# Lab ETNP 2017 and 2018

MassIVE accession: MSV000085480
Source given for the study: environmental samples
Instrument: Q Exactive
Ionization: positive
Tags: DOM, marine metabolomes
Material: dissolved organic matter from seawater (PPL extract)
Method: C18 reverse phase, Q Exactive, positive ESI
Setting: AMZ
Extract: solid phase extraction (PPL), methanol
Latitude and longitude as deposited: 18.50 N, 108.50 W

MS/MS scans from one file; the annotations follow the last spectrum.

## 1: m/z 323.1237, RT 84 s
(85.0283, 3) = C4H5O2+ / (173.0964, 3) = C12H13O+ loss of C3H6N2O5 / (174.0914, 3) = C11H12NO+ loss of C4H7NO5 / (188.1075, 3) = C12H14NO+ loss of C3H5NO5 / (216.1029, 3) = C13H14NO2+ loss of C2H5NO4 / (218.0814, 3) = C12H12NO3+ loss of C3H7NO3 / (259.1060, 5) = C11H17NO6+• / (261.1238, 5) = C14H17N2O3+ loss of CH2O3 / (263.1033, 3) = C13H15N2O4+ loss of C2H4O2 / (277.0810, 3) / (277.1174, 10) / (279.1348, 4) = C14H19N2O4+ loss of CO2 / (287.1024, 6) = C15H15N2O4+ loss of 2 H2O / (305.0766, 7) / (305.1133, 25) = C15H17N2O5+ loss of H2O / (305.1509, 12) / (306.0974, 7) = C15H16NO6+ loss of NH3 / (323.1246, 100) = C15H19N2O6+ (precursor)
## 2: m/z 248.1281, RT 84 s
(111.0443, 1) = C6H7O2+ loss of C8H11NO / (127.0755, 1) = C7H11O2+ loss of C7H7NO / (144.0808, 1) = C10H10N+ loss of C4H8O3 / (150.0909, 1) = C9H12NO+ loss of C5H6O2 / (156.0812, 2) = C11H10N+ loss of C3H8O3 / (158.0966, 2) = C11H12N+ loss of C3H6O3 / (174.0917, 1) = C11H12NO+ loss of C3H6O2 / (188.0705, 1) = C11H10NO2+ loss of C3H8O / (188.1072, 1) = C12H14NO+ loss of C2H4O2 / (202.0863, 1) = C12H12NO2+ loss of C2H6O / (202.1230, 2) = C13H16NO+ loss of CH2O2 / (204.1017, 1) = C12H14NO2+ loss of C2H4O / (204.1385, 1) = C13H18NO+ loss of CO2 / (212.1080, 1) = C14H14NO+ loss of 2 H2O / (230.0811, 1) / (230.1178, 4) = C14H16NO2+ loss of H2O / (248.1286, 100) = C14H18NO3+ (precursor)
## 3: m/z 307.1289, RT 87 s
(97.0651, 1) = C6H9O+ / (135.0813, 1) = C9H11O+ loss of C6H8N2O4 / (145.1019, 2) = C11H13+ loss of C4H6N2O5 / (218.1184, 2) = C13H16NO2+ loss of C2H3NO3 / (243.1134, 1) = C14H15N2O2+ loss of CH2O2 + H2O / (243.1369, 2) / (245.1295, 4) = C14H17N2O2+ loss of CH2O3 / (246.1117, 1) = C14H16NO3+ loss of CH3NO2 / (247.1079, 1) = C13H15N2O3+ loss of C2H4O2 / (261.1230, 3) = C14H17N2O3+ loss of CH2O2 / (262.1503, 1) / (263.1394, 4) = C14H19N2O3+ loss of CO2 / (271.1060, 2) / (279.1337, 2) = C14H19N2O4+ loss of CO / (289.0830, 2) / (289.1184, 16) = C15H17N2O4+ loss of H2O / (289.1503, 2) / (307.1303, 100) = C15H19N2O5+ (precursor)
## 4: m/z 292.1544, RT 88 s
(98.0597, 1) = C5H8NO+ loss of C11H14O3 / (128.0705, 1) = C6H10NO2+ loss of C10H12O2 / (158.0972, 1) = C11H12N+ loss of C5H10O4 / (204.1025, 1) = C12H14NO2+ loss of C4H8O2 / (206.0796, 1) / (218.0810, 1) = C12H12NO3+ loss of C4H10O / (228.0779, 1) = C14H12O3+• / (228.1015, 1) = C14H14NO2+ loss of C2H8O2 / (230.1178, 1) = C14H16NO2+ loss of C2H6O2 / (230.1547, 2) = C15H20NO+ loss of CH2O3 / (232.0982, 1) / (232.1334, 1) = C14H18NO2+ loss of C2H4O2 / (246.1500, 1) = C15H20NO2+ loss of CH2O2 / (248.1284, 1) = C14H18NO3+ loss of C2H4O / (274.1104, 2) / (274.1431, 4) = C16H20NO3+ loss of H2O / (275.1021, 1) / (292.1555, 100) = C16H22NO4+ (precursor)
## 5: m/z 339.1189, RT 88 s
(159.0806, 10) = C11H11O+ loss of C4H8N2O6 / (189.0901, 10) / (215.0705, 9) = C13H11O3+ loss of C2H8N2O4 / (232.0973, 11) = C13H14NO3+ loss of C2H5NO4 / (248.0915, 11) = C13H14NO4+ loss of C2H5NO3 / (275.1011, 20) = C11H17NO7+• / (277.1181, 15) = C14H17N2O4+ loss of CH2O3 / (278.1020, 9) = C14H16NO5+ loss of CH3NO2 / (279.0968, 13) = C13H15N2O5+ loss of C2H4O2 / (293.1128, 35) = C14H17N2O5+ loss of CH2O2 / (294.0982, 10) = C14H16NO6+ loss of CH3NO / (303.0965, 22) / (321.0718, 10) / (321.1084, 86) = C15H17N2O6+ loss of H2O / (321.1450, 25) / (322.0952, 17) / (322.1347, 11) / (339.1185, 100) = C15H19N2O7+ (precursor)
## 6: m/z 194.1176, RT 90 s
(107.0491, 4) = C7H7O+ loss of C4H9NO / (135.0441, 46) = C8H7O2+ loss of C3H9N / (135.0803, 1) / (141.9703, 3) / (142.9785, 1) / (166.0862, 1) / (170.9733, 5) / (176.0701, 1) / (176.1070, 2) / (194.1175, 100) = C11H16NO2+ (precursor)
## 7: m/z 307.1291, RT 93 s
(105.0701, 1) = C8H9+ / (133.0652, 2) = C9H9O+ loss of C6H10N2O4 / (145.1003, 1) = C11H13+ loss of C4H6N2O5 / (152.0704, 2) = C8H10NO2+ loss of C7H9NO3 / (159.0798, 1) = C11H11O+ loss of C4H8N2O4 / (243.1134, 2) = C14H15N2O2+ loss of CH2O2 + H2O / (245.1290, 3) = C14H17N2O2+ loss of CH2O3 / (247.0739, 1) / (247.1061, 2) / (261.1228, 4) = C14H17N2O3+ loss of CH2O2 / (262.1073, 1) = C14H16NO4+ loss of CH3NO / (263.1394, 3) = C14H19N2O3+ loss of CO2 / (271.1078, 2) = C15H15N2O3+ loss of 2 H2O / (289.0817, 3) / (289.1187, 14) = C15H17N2O4+ loss of H2O / (289.1526, 2) / (290.1050, 1) / (307.1302, 100) = C15H19N2O5+ (precursor)
## 8: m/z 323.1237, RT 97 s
(110.0604, 3) = C6H8NO+ / (124.0759, 4) = C7H10NO+ loss of C8H9NO5 / (159.0805, 3) = C11H11O+ loss of C4H8N2O5 / (171.0808, 3) = C12H11O+ loss of C3H8N2O5 / (173.0967, 3) = C12H13O+ loss of C3H6N2O5 / (216.1018, 3) = C13H14NO2+ loss of C2H5NO4 / (234.1134, 3) = C13H16NO3+ loss of C2H3NO3 / (259.1060, 7) = C11H17NO6+• / (261.1238, 7) = C14H17N2O3+ loss of CH2O3 / (277.1186, 11) = C14H17N2O4+ loss of CH2O2 / (279.1342, 7) = C14H19N2O4+ loss of CO2 / (287.1010, 4) / (288.0875, 4) = C15H14NO5+ loss of H2O + NH3 / (305.0765, 7) / (305.1134, 27) = C15H17N2O5+ loss of H2O / (305.1497, 8) / (306.0986, 3) / (323.1245, 100) = C15H19N2O6+ (precursor)

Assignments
1 (323.1237): Composition C15H19N2O6+; not identified further.
2 (248.1281): Composition C14H18NO3+; not identified further.
3 (307.1289): Composition C15H19N2O5+; not identified further.
4 (292.1544): Composition C16H22NO4+; not identified further.
Ranked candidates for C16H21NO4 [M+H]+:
O=C1CC2=C(CCCN3CCC4=CC(O)C(O)CC423)CO1 (in silico) (0.08)
O=C1C=C2C(O)(CCCN3CCC4=CCC(O)CC423)CO1 (0.04)
something else (0.88)
5 (339.1189): C15H19N2O7+; most likely C15H18N2O7 as [M+H]+. No structure assigned.
6 (194.1176): Composition C11H16NO2+; not identified further.
7 (307.1291): Composition C15H19N2O5+; not identified further.
8 (323.1237): Composition C15H19N2O6+; not identified further.
